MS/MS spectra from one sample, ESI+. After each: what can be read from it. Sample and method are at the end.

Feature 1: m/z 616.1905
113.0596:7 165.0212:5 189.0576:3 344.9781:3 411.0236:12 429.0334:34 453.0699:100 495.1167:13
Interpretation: Unknown. Retention 6.3 min.

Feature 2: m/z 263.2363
81.0700:45[C6H9+] 93.0698:14[C7H9+] 95.0855:50[C7H11+] 105.0698:11[C8H9+] 107.0854:18[C8H11+] 109.1011:35[C8H13+] 119.0855:16[C9H11+] 121.1011:19[C9H13+] 123.1167:20[C9H15+] 133.1010:23[C10H13+] 135.1166:15[C10H15+] 141.1272:11[C9H17O+] 147.1167:17[C11H15+] 161.1323:19[C12H17+] 163.1479:12[C12H19+] 175.1480:11[C13H19+ loss of C5H12O] 245.2261:66[C18H29+ loss of H2O] 263.2365:100[C18H31O+ (precursor)]
Interpretation: The ion is C18H31O+. Estimated probability 1.00. Retention 5.8 min.

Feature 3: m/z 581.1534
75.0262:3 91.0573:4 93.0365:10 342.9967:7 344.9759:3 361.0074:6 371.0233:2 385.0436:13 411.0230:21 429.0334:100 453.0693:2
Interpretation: Not annotated. Retention 6.2 min.

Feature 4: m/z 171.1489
83.0857:10[C6H11+ loss of C3H8N2O] 89.0709:57[C3H9N2O+ loss of C6H10] 100.1118:7[C6H14N+ loss of C3H5NO] 138.0446:1 171.1490:100[C9H19N2O+ (precursor)]
Interpretation: C9H19N2O+; most likely C9H18N2O as [M+H]+. No structure assigned. Estimated probability 0.93. Retention 8.4 min.
Possible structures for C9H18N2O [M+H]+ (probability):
  2-amino-N-cyclohexylpropanamide, CC(N)C(=O)NC1CCCCC1, p=0.08
  2-(methylamino)-N-(1-methylcyclopentyl)acetamide, CNCC(=O)NC1(C)CCCC1, p=0.04
  1-Cyclohexyl-3-ethylurea, CCNC(=O)NC1CCCCC1, p=0.04
  none of these, p=0.84

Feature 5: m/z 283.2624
81.0700:82[C6H9+] 83.0856:97[C6H11+] 85.1012:63[C6H13+] 93.0698:44[C7H9+] 95.0855:87[C7H11+] 97.0647:44[C6H9O+] 97.1011:91[C7H13+] 107.0855:56[C8H11+] 109.1011:58[C8H13+] 121.1010:71[C9H13+] 125.0959:38[C8H13O+] 135.1166:89[C10H15+] 139.1115:41[C9H15O+] 149.1325:73[C11H17+] 153.1273:38[C10H17O+] 163.1479:49 247.2419:100[C18H31+ loss of 2 H2O] 265.2521:61[C18H33O+ loss of H2O]
Interpretation: The ion is C18H35O2+. Estimated probability 1.00. Retention 6.8 min.

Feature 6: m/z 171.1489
83.0855:10[C6H11+ loss of C3H8N2O] 89.0709:66[C3H9N2O+ loss of C6H10] 100.1119:33[C6H14N+ loss of C3H5NO] 128.1430:1 129.1021:1 171.1490:100[C9H19N2O+ (precursor)]
Interpretation: C9H19N2O+; most likely C9H18N2O as [M+H]+. No structure assigned. Estimated probability 0.98. Retention 7.5 min.
Possible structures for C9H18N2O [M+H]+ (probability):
  1-Cyclohexyl-3-ethylurea, CCNC(=O)NC1CCCCC1, p=0.24
  2-amino-N-cyclohexylpropanamide, CC(N)C(=O)NC1CCCCC1, p=0.07
  none of these, p=0.69

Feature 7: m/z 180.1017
93.0571:2 108.0806:9[C7H10N+ loss of C3H4O2] 120.0441:5[C7H6NO+ loss of C3H8O] 134.0598:11[C8H8NO+ loss of C2H6O] 137.0468:23[C7H7NO2+•] 152.0704:95[C8H10NO2+ loss of C2H4] 165.0782:22[C9H11NO2+•] 180.1015:100[C10H14NO2+ (precursor)]
Interpretation: The ion is C10H14NO2+. Estimated probability 1.00. Retention 6.3 min.

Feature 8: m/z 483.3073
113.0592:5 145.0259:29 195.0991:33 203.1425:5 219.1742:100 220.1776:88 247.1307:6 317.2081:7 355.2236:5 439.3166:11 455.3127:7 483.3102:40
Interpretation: Not annotated. Retention 6.5 min.

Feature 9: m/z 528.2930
99.0803:12[C6H11O+] 113.0596:100[C6H9O2+] 115.0389:7[C5H7O3+] 123.0803:6[C8H11O+] 127.0753:22[C7H11O2+] 135.0804:7[C9H11O+] 161.0959:13[C11H13O+] 178.0861:17[C10H12NO2+] 179.0896:14 179.1067:5[C11H15O2+] 205.1223:14[C13H17O2+] 247.1331:5[C15H19O3+] 247.2053:6[C17H27O+] 249.1118:5[C14H17O4+] 263.0460:12 319.1089:19 375.1715:35 431.2339:13
Interpretation: C30H42NO7+; most likely C30H38O7 as [M+NH4]+. No structure assigned. Estimated probability 0.92. Retention 5.9 min.

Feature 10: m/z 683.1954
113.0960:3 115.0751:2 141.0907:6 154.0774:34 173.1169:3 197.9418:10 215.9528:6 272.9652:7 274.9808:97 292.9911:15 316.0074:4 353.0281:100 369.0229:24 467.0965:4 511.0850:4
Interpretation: Not annotated. Retention 6.8 min.

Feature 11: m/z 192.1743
86.0964:6[C5H12N+] 91.0541:72[C7H7+] 100.1119:35[C6H14N+ loss of C7H8] 192.1744:100[C13H22N+ (precursor)]
Interpretation: The ion is C13H22N+. Estimated probability 1.00. Retention 7.1 min.

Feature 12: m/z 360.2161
95.0853:2 134.0598:3 144.0805:4 145.0883:2 152.0704:6[C8H10NO2+] 164.0703:8[C9H10NO2+] 180.1016:18[C10H14NO2+] 190.0860:4[C11H12NO2+] 192.1016:100[C11H14NO2+] 218.1173:23[C13H16NO2+] 296.1636:2 314.1746:14[C19H24NO3+ loss of C2H6O] 342.2060:8[C21H28NO3+ loss of H2O] 360.2166:45[C21H30NO4+ (precursor)]
Interpretation: The ion is C21H30NO4+. Estimated probability 1.00. Retention 6.0 min.

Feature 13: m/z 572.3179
97.0647:8[C6H9O+] 113.0595:100[C6H9O2+] 125.0959:4[C8H13O+] 127.0751:12[C7H11O2+] 149.1323:4[C11H17+] 165.1272:5[C11H17O+] 189.1271:6[C13H17O+] 193.1220:6[C12H17O2+] 195.1376:27[C12H19O2+] 217.1223:4[C14H17O2+] 233.1535:4[C15H21O2+] 291.1584:7[C17H23O4+] 291.1945:9[C18H27O3+] 481.2432:4 509.3101:14 531.2600:7 537.3052:5 555.3156:5
Interpretation: C32H46NO8+; most likely C32H42O8 as [M+NH4]+. No structure assigned. Estimated probability 0.94. Retention 6.0 min.

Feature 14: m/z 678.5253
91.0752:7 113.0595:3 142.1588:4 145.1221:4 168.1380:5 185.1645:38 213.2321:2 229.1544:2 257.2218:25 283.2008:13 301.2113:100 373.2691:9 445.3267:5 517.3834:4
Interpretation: No confident match or formula. Retention 5.9 min.

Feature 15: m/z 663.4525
327.0773:26 383.1403:44[C22H24O4P+] 439.2025:60[C26H32O4P+] 495.2650:100[C30H40O4P+] 551.3274:58[C34H48O4P+] 607.3903:37[C38H56O4P+ loss of C4H8] 663.4532:8[C42H64O4P+ (precursor)]
Interpretation: [M+H]+, C42H63O4P, CC(C)(C)c1ccc(OP(=O)(Oc2ccc(C(C)(C)C)cc2C(C)(C)C)Oc2ccc(C(C)(C)C)cc2C(C)(C)C)c(C(C)(C)C)c1, Tris(2,4-di-tert-butylphenyl)phosphate [level 2]. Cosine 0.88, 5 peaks. Retention 8.6 min.

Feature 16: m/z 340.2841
81.0700:7[C6H9+] 83.0856:10[C6H11+] 95.0855:9[C7H11+] 97.1011:9[C7H13+] 109.1011:6[C8H13+] 111.1167:4[C8H15+] 121.1011:3[C9H13+] 123.1168:3[C9H15+] 133.1010:4[C10H13+] 142.1589:9[C9H20N+] 147.1167:4[C11H15+] 154.1225:3[C9H16NO+] 245.2261:4[C18H29+ loss of C2H9NO3] 263.2366:8[C18H31O+ loss of C2H7NO2] 280.2630:24[C18H34NO+ loss of C2H4O2] 298.2734:44[C18H36NO2+ loss of C2H2O] 322.2737:5[C20H36NO2+ loss of H2O] 340.2846:100[C20H38NO3+ (precursor)]
Interpretation: The ion is C20H38NO3+. Estimated probability 1.00. Retention 5.9 min.

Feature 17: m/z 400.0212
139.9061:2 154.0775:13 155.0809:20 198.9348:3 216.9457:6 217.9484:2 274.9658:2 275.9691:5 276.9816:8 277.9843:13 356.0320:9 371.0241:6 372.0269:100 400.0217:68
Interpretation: No confident match or formula. Retention 7.7 min.

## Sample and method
Organism or sample type: Homo sapiens
MS platform: Q Exactive
Preparation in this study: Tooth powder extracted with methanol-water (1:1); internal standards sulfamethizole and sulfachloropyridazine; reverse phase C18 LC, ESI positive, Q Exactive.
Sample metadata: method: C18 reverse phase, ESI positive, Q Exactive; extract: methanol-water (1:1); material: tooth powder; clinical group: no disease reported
Dataset: phase2 1000 teeth
Keywords: Teeth, Stains
